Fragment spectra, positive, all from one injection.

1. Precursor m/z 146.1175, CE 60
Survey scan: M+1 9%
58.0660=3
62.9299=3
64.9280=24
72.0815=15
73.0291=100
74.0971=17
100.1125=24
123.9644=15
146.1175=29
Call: Composition C7H16NO2+; not identified further. Estimated probability 1.00. RT 10.2 min.
Peak assignments: 146.1175 = precursor | 100.1125 = C6H14N+ (CH2O2 lost) | 74.0971 = C4H12N+ (C3H4O2 lost) | 73.0291 = C3H5O2+ (C4H11N lost) | 72.0815 = C4H10N+ (C3H6O2 lost)

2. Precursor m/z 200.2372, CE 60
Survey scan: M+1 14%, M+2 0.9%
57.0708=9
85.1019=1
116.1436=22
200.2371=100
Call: Composition C13H30N+; not identified further. Estimated probability 1.00. RT 10.2 min.
Peak assignments: 200.2371 = precursor | 116.1436 = C7H18N+ (C6H12 lost) | 85.1019 = C6H13+ (C7H17N lost) | 57.0708 = C4H9+ (C9H21N lost)

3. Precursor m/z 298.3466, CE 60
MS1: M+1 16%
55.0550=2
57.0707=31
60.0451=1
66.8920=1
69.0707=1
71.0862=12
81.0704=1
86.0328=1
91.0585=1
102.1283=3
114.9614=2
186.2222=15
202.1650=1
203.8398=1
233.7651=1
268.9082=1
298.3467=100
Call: Composition C20H44N+; not identified further. Likely class: Organonitrogen compounds. Estimated probability 1.00. RT 10.4 min.
Peak assignments: 298.3467 = precursor | 186.2222 = C12H28N+ (C8H16 lost) | 102.1283 = C6H16N+ (C14H28 lost) | 71.0862 = C5H11+ | 57.0707 = C4H9+ | 55.0550 = C4H7+

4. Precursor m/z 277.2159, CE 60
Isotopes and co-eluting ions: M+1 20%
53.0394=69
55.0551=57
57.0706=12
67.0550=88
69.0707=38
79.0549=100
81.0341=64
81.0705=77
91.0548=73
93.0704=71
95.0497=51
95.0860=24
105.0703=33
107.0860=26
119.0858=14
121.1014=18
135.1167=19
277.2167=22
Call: Composition C18H29O2+; not identified further. Possibly formed in the source. Estimated probability 1.00. RT 10.4 min.
Peak assignments: 277.2167 = precursor | 135.1167 = C10H15+ (C8H14O2 lost) | 121.1014 = C9H13+ (C9H16O2 lost) | 119.0858 = C9H11+ (C9H18O2 lost) | 107.0860 = C8H11+ (C10H18O2 lost) | 105.0703 = C8H9+ (C10H20O2 lost) | 95.0860 = C7H11+ (C11H18O2 lost) | 95.0497 = C6H7O+ (C12H22O lost) | 93.0704 = C7H9+ (C11H20O2 lost) | 91.0548 = C7H7+ (C11H22O2 lost) | 81.0705 = C6H9+ (C12H20O2 lost) | 81.0341 = C5H5O+ (C13H24O lost) | 79.0549 = C6H7+ (C12H22O2 lost) | 69.0707 = C5H9+ | 67.0550 = C5H7+ | 57.0706 = C4H9+ | 55.0551 = C4H7+ | 53.0394 = C4H5+

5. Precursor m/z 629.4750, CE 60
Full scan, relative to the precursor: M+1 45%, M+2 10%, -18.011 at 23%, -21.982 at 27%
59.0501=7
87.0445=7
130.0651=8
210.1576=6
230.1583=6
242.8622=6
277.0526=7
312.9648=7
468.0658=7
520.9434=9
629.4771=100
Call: Not annotated. RT 10.4 min.

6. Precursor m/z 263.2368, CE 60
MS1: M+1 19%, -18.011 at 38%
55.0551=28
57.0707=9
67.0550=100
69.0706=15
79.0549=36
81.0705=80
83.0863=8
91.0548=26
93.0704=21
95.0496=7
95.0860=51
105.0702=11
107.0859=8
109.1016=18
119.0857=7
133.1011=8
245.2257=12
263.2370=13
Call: Composition C18H31O+; not identified further. Likely class: Fatty Acyls. Possibly formed in the source. Estimated probability 1.00. RT 10.1 min.
Peak assignments: 263.2370 = precursor | 133.1011 = C10H13+ (C8H18O lost) | 119.0857 = C9H11+ (C9H20O lost) | 109.1016 = C8H13+ (C10H18O lost) | 107.0859 = C8H11+ (C10H20O lost) | 105.0702 = C8H9+ (C10H22O lost) | 95.0860 = C7H11+ (C11H20O lost) | 95.0496 = C6H7O+ (C12H24 lost) | 93.0704 = C7H9+ (C11H22O lost) | 91.0548 = C7H7+ (C11H24O lost) | 83.0863 = C6H11+ (C12H20O lost) | 81.0705 = C6H9+ (C12H22O lost) | 79.0549 = C6H7+ (C12H24O lost) | 69.0706 = C5H9+ (C13H22O lost) | 67.0550 = C5H7+ (C13H24O lost) | 57.0707 = C4H9+ | 55.0551 = C4H7+

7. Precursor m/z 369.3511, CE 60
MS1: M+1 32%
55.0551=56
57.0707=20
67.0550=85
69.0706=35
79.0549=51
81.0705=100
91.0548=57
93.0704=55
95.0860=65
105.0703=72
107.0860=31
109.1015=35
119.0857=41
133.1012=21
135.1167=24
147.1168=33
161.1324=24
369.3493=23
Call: Composition C27H45+; not identified further. Likely class: Steroids and steroid derivatives. Estimated probability 1.00. RT 10.7 min.
Ranked candidates: Cholestan-3-One, CC(C)CCCC(C)C1CCC2C3CCC4CC(=O)CCC4(C)C3CCC12C as [M+H-H2O]+, p=0.18 | 5-beta-cholestan-3-beta,6-beta-diol, CC(C)CCCC(C)C1CCC2C3CC(O)C4CC(O)CCC4(C)C3CCC12C as [M+H-2H2O]+, p=0.07 | 5beta-cholestane-3alpha,7alpha-diol, CC(C)CCCC(C)C1CCC2C3C(O)CC4CC(O)CCC4(C)C3CCC12C as [M+H-2H2O]+, p=0.06 | 5alpha-Hydroxycholesterol, CC(C)CCCC(C)C1CCC2C3CCC4(O)CC(O)CCC4(C)C3CCC12C as [M+H-2H2O]+, p=0.06 | CC(C)CCCC(C)C1CCC2C3CCC4CC(O)CC(O)C4(C)C3CCC12C as [M+H-2H2O]+, p=0.05 | not listed, p=0.58
Peak assignments: 369.3493 = precursor | 161.1324 = C12H17+ | 147.1168 = C11H15+ | 135.1167 = C10H15+ | 133.1012 = C10H13+ | 119.0857 = C9H11+ | 109.1015 = C8H13+ | 107.0860 = C8H11+ | 105.0703 = C8H9+ | 95.0860 = C7H11+ | 93.0704 = C7H9+ | 91.0548 = C7H7+ | 81.0705 = C6H9+ | 79.0549 = C6H7+ | 69.0706 = C5H9+ | 67.0550 = C5H7+ | 57.0707 = C4H9+ | 55.0551 = C4H7+

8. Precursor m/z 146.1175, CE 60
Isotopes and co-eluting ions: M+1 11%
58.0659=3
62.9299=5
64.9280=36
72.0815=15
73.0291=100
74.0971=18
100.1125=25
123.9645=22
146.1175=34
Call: Composition C7H16NO2+; not identified further. Estimated probability 1.00. RT 10.8 min.
Peak assignments: 146.1175 = precursor | 100.1125 = C6H14N+ (CH2O2 lost) | 74.0971 = C4H12N+ (C3H4O2 lost) | 73.0291 = C3H5O2+ (C4H11N lost) | 72.0815 = C4H10N+ (C3H6O2 lost)

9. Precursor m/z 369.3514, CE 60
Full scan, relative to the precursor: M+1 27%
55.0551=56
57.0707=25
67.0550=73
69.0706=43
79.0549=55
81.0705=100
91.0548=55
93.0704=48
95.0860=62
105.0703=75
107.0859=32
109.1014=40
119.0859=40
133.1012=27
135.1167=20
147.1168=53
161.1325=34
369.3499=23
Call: Composition C27H45+; not identified further. Likely class: Steroids and steroid derivatives. Estimated probability 1.00. RT 10.3 min.
Peak assignments: 369.3499 = precursor | 161.1325 = C12H17+ | 147.1168 = C11H15+ | 135.1167 = C10H15+ | 133.1012 = C10H13+ | 119.0859 = C9H11+ | 109.1014 = C8H13+ | 107.0859 = C8H11+ | 105.0703 = C8H9+ | 95.0860 = C7H11+ | 93.0704 = C7H9+ | 91.0548 = C7H7+ | 81.0705 = C6H9+ | 79.0549 = C6H7+ | 69.0706 = C5H9+ | 67.0550 = C5H7+ | 57.0707 = C4H9+ | 55.0551 = C4H7+

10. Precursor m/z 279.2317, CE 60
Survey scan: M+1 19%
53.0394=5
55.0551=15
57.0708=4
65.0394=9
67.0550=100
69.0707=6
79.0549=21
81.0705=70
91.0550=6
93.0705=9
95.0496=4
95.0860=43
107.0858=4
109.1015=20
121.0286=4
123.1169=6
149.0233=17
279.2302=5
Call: Composition C18H31O2+; not identified further. Likely class: Fatty Acyls. Estimated probability 1.00. RT 10.2 min.
Peak assignments: 279.2302 = precursor | 123.1169 = C9H15+ (C9H16O2 lost) | 109.1015 = C8H13+ (C10H18O2 lost) | 107.0858 = C8H11+ (C10H20O2 lost) | 95.0860 = C7H11+ (C11H20O2 lost) | 95.0496 = C6H7O+ (C12H24O lost) | 93.0705 = C7H9+ (C11H22O2 lost) | 91.0550 = C7H7+ (C11H24O2 lost) | 81.0705 = C6H9+ (C12H22O2 lost) | 79.0549 = C6H7+ | 69.0707 = C5H9+ | 67.0550 = C5H7+ | 65.0394 = C5H5+ | 55.0551 = C4H7+ | 53.0394 = C4H5+

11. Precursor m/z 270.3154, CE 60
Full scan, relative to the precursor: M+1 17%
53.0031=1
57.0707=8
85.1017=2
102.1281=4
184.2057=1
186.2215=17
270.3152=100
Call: Composition C18H40N+; not identified further. Estimated probability 1.00. RT 10.5 min.
Peak assignments: 270.3152 = precursor | 186.2215 = C12H28N+ (C6H12 lost) | 102.1281 = C6H16N+ (C12H24 lost) | 85.1017 = C6H13+ (C12H27N lost) | 57.0707 = C4H9+

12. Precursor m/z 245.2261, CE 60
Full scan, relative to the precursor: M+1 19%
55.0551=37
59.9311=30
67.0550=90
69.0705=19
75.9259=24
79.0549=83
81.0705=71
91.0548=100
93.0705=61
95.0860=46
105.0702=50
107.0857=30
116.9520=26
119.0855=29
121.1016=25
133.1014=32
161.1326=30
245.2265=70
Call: Composition C18H29+; not identified further. Possibly formed in the source. Estimated probability 1.00. RT 10.1 min.
Peak assignments: 245.2265 = precursor | 161.1326 = C12H17+ (C6H12 lost) | 133.1014 = C10H13+ (C8H16 lost) | 121.1016 = C9H13+ (C9H16 lost) | 119.0855 = C9H11+ (C9H18 lost) | 107.0857 = C8H11+ (C10H18 lost) | 105.0702 = C8H9+ (C10H20 lost) | 95.0860 = C7H11+ (C11H18 lost) | 93.0705 = C7H9+ (C11H20 lost) | 91.0548 = C7H7+ (C11H22 lost) | 81.0705 = C6H9+ (C12H20 lost) | 79.0549 = C6H7+ (C12H22 lost) | 69.0705 = C5H9+ (C13H20 lost) | 67.0550 = C5H7+ (C13H22 lost) | 55.0551 = C4H7+ (C14H22 lost)

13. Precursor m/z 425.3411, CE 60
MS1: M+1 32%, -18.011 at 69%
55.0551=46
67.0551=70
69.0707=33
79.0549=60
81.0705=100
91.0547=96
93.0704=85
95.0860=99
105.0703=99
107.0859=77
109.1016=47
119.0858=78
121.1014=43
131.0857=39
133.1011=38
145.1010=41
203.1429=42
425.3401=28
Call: Composition C29H45O2+; not identified further. Estimated probability 0.99. RT 10.6 min.
Ranked candidates for C29H44O2 [M+H]+: C=C(C)C1CCC2(C=O)CCC3(C)C(CCC4C5(C)CCC(=O)C(C)C5CCC43C)C12, p=0.07 | CC1CCC2(C=O)CCC3(C)C(=CCC4C5(C)CCC(=O)C(C)(C)C5CCC43C)C2C1, p=0.07 | not listed, p=0.86
Peak assignments: 425.3401 = precursor | 145.1010 = C11H13+ | 133.1011 = C10H13+ | 131.0857 = C10H11+ | 121.1014 = C9H13+ | 119.0858 = C9H11+ | 109.1016 = C8H13+ | 107.0859 = C8H11+ | 105.0703 = C8H9+ | 95.0860 = C7H11+ | 93.0704 = C7H9+ | 91.0547 = C7H7+ | 81.0705 = C6H9+ | 79.0549 = C6H7+ | 69.0707 = C5H9+ | 67.0551 = C5H7+ | 55.0551 = C4H7+

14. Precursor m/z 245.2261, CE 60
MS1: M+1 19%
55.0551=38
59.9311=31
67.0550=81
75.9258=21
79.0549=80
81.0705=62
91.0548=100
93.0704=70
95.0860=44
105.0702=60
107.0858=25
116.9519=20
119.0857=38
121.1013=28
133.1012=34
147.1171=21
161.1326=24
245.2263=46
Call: Composition C18H29+; not identified further. Estimated probability 1.00. RT 10.3 min.
Peak assignments: 245.2263 = precursor | 161.1326 = C12H17+ (C6H12 lost) | 147.1171 = C11H15+ (C7H14 lost) | 133.1012 = C10H13+ (C8H16 lost) | 121.1013 = C9H13+ (C9H16 lost) | 119.0857 = C9H11+ (C9H18 lost) | 107.0858 = C8H11+ (C10H18 lost) | 105.0702 = C8H9+ (C10H20 lost) | 95.0860 = C7H11+ (C11H18 lost) | 93.0704 = C7H9+ (C11H20 lost) | 91.0548 = C7H7+ (C11H22 lost) | 81.0705 = C6H9+ (C12H20 lost) | 79.0549 = C6H7+ (C12H22 lost) | 67.0550 = C5H7+ (C13H22 lost) | 55.0551 = C4H7+ (C14H22 lost)

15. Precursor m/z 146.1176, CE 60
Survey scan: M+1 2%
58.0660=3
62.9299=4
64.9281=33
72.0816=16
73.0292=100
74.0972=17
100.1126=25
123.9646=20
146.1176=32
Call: Composition C7H16NO2+; not identified further. Estimated probability 1.00. RT 10.6 min.
Peak assignments: 146.1176 = precursor | 100.1126 = C6H14N+ (CH2O2 lost) | 74.0972 = C4H12N+ (C3H4O2 lost) | 73.0292 = C3H5O2+ (C4H11N lost) | 72.0816 = C4H10N+ (C3H6O2 lost)

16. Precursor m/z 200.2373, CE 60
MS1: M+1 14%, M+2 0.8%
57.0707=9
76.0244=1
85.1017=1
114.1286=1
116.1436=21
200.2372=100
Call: Composition C13H30N+; not identified further. Likely class: Organonitrogen compounds. Estimated probability 1.00. RT 10.5 min.
Peak assignments: 200.2372 = precursor | 116.1436 = C7H18N+ (C6H12 lost) | 114.1286 = C7H16N+ (C6H14 lost) | 85.1017 = C6H13+ (C7H17N lost) | 57.0707 = C4H9+ (C9H21N lost)

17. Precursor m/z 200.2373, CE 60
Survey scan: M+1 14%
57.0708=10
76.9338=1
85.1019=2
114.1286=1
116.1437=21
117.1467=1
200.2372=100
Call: Composition C13H30N+; not identified further. Estimated probability 1.00. RT 10.3 min.
Peak assignments: 200.2372 = precursor | 116.1437 = C7H18N+ (C6H12 lost) | 114.1286 = C7H16N+ (C6H14 lost) | 85.1019 = C6H13+ (C7H17N lost) | 57.0708 = C4H9+ (C9H21N lost)

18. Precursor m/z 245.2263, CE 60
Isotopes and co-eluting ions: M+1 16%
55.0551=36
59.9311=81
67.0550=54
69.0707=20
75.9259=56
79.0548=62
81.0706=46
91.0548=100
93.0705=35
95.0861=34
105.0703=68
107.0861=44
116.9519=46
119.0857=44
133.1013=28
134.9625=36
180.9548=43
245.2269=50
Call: Composition C18H29+; not identified further. Estimated probability 1.00. RT 10.6 min.
Peak assignments: 245.2269 = precursor | 133.1013 = C10H13+ (C8H16 lost) | 119.0857 = C9H11+ (C9H18 lost) | 107.0861 = C8H11+ (C10H18 lost) | 105.0703 = C8H9+ (C10H20 lost) | 95.0861 = C7H11+ (C11H18 lost) | 93.0705 = C7H9+ (C11H20 lost) | 91.0548 = C7H7+ (C11H22 lost) | 81.0706 = C6H9+ (C12H20 lost) | 79.0548 = C6H7+ (C12H22 lost) | 69.0707 = C5H9+ (C13H20 lost) | 67.0550 = C5H7+ (C13H22 lost) | 55.0551 = C4H7+ (C14H22 lost)

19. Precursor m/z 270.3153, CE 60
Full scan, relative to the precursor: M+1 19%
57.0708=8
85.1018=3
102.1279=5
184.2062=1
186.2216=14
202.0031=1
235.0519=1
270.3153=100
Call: Composition C18H40N+; not identified further. Likely class: Organonitrogen compounds. Estimated probability 1.00. RT 10.7 min.
Peak assignments: 270.3153 = precursor | 186.2216 = C12H28N+ (C6H12 lost) | 184.2062 = C12H26N+ (C6H14 lost) | 102.1279 = C6H16N+ (C12H24 lost) | 85.1018 = C6H13+ (C12H27N lost) | 57.0708 = C4H9+

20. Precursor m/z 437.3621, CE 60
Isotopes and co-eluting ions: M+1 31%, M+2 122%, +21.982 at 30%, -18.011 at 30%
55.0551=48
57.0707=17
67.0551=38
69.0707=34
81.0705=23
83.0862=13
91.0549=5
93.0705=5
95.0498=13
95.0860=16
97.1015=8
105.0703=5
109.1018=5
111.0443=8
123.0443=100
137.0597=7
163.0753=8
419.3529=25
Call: C27H49O4+; most likely C27H48O4 as [M+H]+. No structure assigned. Estimated probability 1.00. RT 10.2 min.
Ranked candidates for C27H48O4 [M+H]+: CCCCCCC(O)C(O)CCCCCCCCCCCCCc1cc(O)cc(O)c1 (in silico), p=0.05 | CCCCCCCCC(O)C(O)CCCCCCCCCCCc1cc(O)cc(O)c1 (in silico), p=0.05 | OCCCCCCCCCCCCCCCCCCCC(O)Cc1cc(O)cc(O)c1 (in silico), p=0.03 | not listed, p=0.87
Peak assignments: 419.3529 = C27H47O3+ (H2O lost) | 163.0753 = C10H11O2+ | 137.0597 = C8H9O2+ | 123.0443 = C7H7O2+ | 111.0443 = C6H7O2+ | 109.1018 = C8H13+ | 105.0703 = C8H9+ | 97.1015 = C7H13+ | 95.0860 = C7H11+ | 95.0498 = C6H7O+ | 93.0705 = C7H9+ | 91.0549 = C7H7+ | 83.0862 = C6H11+ | 81.0705 = C6H9+ | 69.0707 = C5H9+ | 67.0551 = C5H7+ | 57.0707 = C4H9+ | 55.0551 = C4H7+

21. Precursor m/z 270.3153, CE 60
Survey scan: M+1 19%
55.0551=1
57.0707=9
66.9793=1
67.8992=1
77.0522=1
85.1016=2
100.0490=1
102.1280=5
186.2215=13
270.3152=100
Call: Composition C18H40N+; not identified further. Estimated probability 1.00. RT 10.1 min.
Peak assignments: 270.3152 = precursor | 186.2215 = C12H28N+ (C6H12 lost) | 102.1280 = C6H16N+ (C12H24 lost) | 85.1016 = C6H13+ (C12H27N lost) | 57.0707 = C4H9+ | 55.0551 = C4H7+

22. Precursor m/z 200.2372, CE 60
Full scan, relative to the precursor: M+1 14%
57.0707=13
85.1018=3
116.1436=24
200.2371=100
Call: Composition C13H30N+; not identified further. Estimated probability 0.99. RT 10.7 min.
Peak assignments: 200.2371 = precursor | 116.1436 = C7H18N+ (C6H12 lost) | 85.1018 = C6H13+ (C7H17N lost) | 57.0707 = C4H9+ (C9H21N lost)

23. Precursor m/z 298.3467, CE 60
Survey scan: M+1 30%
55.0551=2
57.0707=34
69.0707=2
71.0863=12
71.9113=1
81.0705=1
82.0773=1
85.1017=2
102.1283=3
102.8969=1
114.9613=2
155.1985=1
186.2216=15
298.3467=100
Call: Composition C20H44N+; not identified further. Estimated probability 1.00. RT 10.6 min.
Peak assignments: 298.3467 = precursor | 186.2216 = C12H28N+ (C8H16 lost) | 102.1283 = C6H16N+ (C14H28 lost) | 85.1017 = C6H13+ | 71.0863 = C5H11+ | 69.0707 = C5H9+ | 57.0707 = C4H9+ | 55.0551 = C4H7+

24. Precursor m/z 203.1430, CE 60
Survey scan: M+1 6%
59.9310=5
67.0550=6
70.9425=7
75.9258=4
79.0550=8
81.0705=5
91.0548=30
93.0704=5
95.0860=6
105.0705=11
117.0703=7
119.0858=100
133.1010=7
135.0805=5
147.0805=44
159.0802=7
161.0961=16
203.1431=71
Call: Composition C14H19O+; not identified further. Estimated probability 0.99. RT 10.6 min.
Ranked candidates for C14H20O2 [M+H-H2O]+: 2,2,5,7,8-Pentamethyl-6-chromanol, Cc1c(C)c2c(c(C)c1O)CCC(C)(C)O2, p=0.08 | (2,2,4,7-tetramethyl-3,4-dihydrochromen-6-yl)methanol, Cc1cc2c(cc1CO)C(C)CC(C)(C)O2, p=0.06 | Cc1c(CO)c(O)cc2c1CCCC2(C)C, p=0.04 | not listed, p=0.82
Peak assignments: 203.1431 = precursor | 161.0961 = C11H13O+ (C3H6 lost) | 159.0802 = C11H11O+ (C3H8 lost) | 147.0805 = C10H11O+ (C4H8 lost) | 135.0805 = C9H11O+ (C5H8 lost) | 133.1010 = C10H13+ (C4H6O lost) | 119.0858 = C9H11+ (C5H8O lost) | 117.0703 = C9H9+ (C5H10O lost) | 105.0705 = C8H9+ (C6H10O lost) | 95.0860 = C7H11+ (C7H8O lost) | 93.0704 = C7H9+ (C7H10O lost) | 91.0548 = C7H7+ (C7H12O lost) | 81.0705 = C6H9+ (C8H10O lost) | 79.0550 = C6H7+ (C8H12O lost) | 67.0550 = C5H7+ (C9H12O lost)

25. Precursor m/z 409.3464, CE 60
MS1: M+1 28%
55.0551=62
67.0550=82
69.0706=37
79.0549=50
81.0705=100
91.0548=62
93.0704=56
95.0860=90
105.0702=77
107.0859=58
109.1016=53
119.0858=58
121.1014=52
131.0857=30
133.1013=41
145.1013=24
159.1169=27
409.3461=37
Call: Composition C29H45O+; not identified further. Estimated probability 0.99. RT 10.2 min.
Peak assignments: 409.3461 = precursor | 159.1169 = C12H15+ | 145.1013 = C11H13+ | 133.1013 = C10H13+ | 131.0857 = C10H11+ | 121.1014 = C9H13+ | 119.0858 = C9H11+ | 109.1016 = C8H13+ | 107.0859 = C8H11+ | 105.0702 = C8H9+ | 95.0860 = C7H11+ | 93.0704 = C7H9+ | 91.0548 = C7H7+ | 81.0705 = C6H9+ | 79.0549 = C6H7+ | 69.0706 = C5H9+ | 67.0550 = C5H7+ | 55.0551 = C4H7+

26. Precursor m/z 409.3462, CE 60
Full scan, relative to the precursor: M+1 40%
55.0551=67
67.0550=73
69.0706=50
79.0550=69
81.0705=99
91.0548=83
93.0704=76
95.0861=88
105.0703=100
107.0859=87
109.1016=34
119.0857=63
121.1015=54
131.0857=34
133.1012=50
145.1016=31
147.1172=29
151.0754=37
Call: Composition C29H45O+; not identified further. Estimated probability 0.99. RT 10.4 min.
Peak assignments: 147.1172 = C11H15+ | 145.1016 = C11H13+ | 133.1012 = C10H13+ | 131.0857 = C10H11+ | 121.1015 = C9H13+ | 119.0857 = C9H11+ | 109.1016 = C8H13+ | 107.0859 = C8H11+ | 105.0703 = C8H9+ | 95.0861 = C7H11+ | 93.0704 = C7H9+ | 91.0548 = C7H7+ | 81.0705 = C6H9+ | 79.0550 = C6H7+ | 69.0706 = C5H9+ | 67.0550 = C5H7+ | 55.0551 = C4H7+

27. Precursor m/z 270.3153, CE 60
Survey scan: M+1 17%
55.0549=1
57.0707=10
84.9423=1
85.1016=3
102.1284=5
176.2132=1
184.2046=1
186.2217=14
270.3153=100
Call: Composition C18H40N+; not identified further. Likely class: Organonitrogen compounds. Estimated probability 1.00. RT 10.8 min.
Peak assignments: 270.3153 = precursor | 186.2217 = C12H28N+ (C6H12 lost) | 102.1284 = C6H16N+ (C12H24 lost) | 85.1016 = C6H13+ (C12H27N lost) | 57.0707 = C4H9+

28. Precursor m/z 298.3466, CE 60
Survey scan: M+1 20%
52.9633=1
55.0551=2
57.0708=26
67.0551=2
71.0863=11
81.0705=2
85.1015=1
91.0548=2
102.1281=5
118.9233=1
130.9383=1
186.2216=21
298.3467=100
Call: Composition C20H44N+; not identified further. Likely class: Organonitrogen compounds. Estimated probability 1.00. RT 10.8 min.
Peak assignments: 298.3467 = precursor | 186.2216 = C12H28N+ (C8H16 lost) | 102.1281 = C6H16N+ (C14H28 lost) | 85.1015 = C6H13+ | 71.0863 = C5H11+ | 57.0708 = C4H9+ | 55.0551 = C4H7+

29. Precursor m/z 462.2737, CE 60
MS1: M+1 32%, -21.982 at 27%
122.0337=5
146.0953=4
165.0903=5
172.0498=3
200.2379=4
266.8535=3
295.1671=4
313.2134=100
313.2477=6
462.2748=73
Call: Not annotated. RT 10.3 min.

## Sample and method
Species: Rattus norvegicus
Instrument: Thermo Q Exactive Orbitrap
Material: feces
Treatment: Rhododendron molle extract
Dose: 0.315 g/kg body weight
Health: CCl4-induced liver fibrosis
Time: 2 weeks
Data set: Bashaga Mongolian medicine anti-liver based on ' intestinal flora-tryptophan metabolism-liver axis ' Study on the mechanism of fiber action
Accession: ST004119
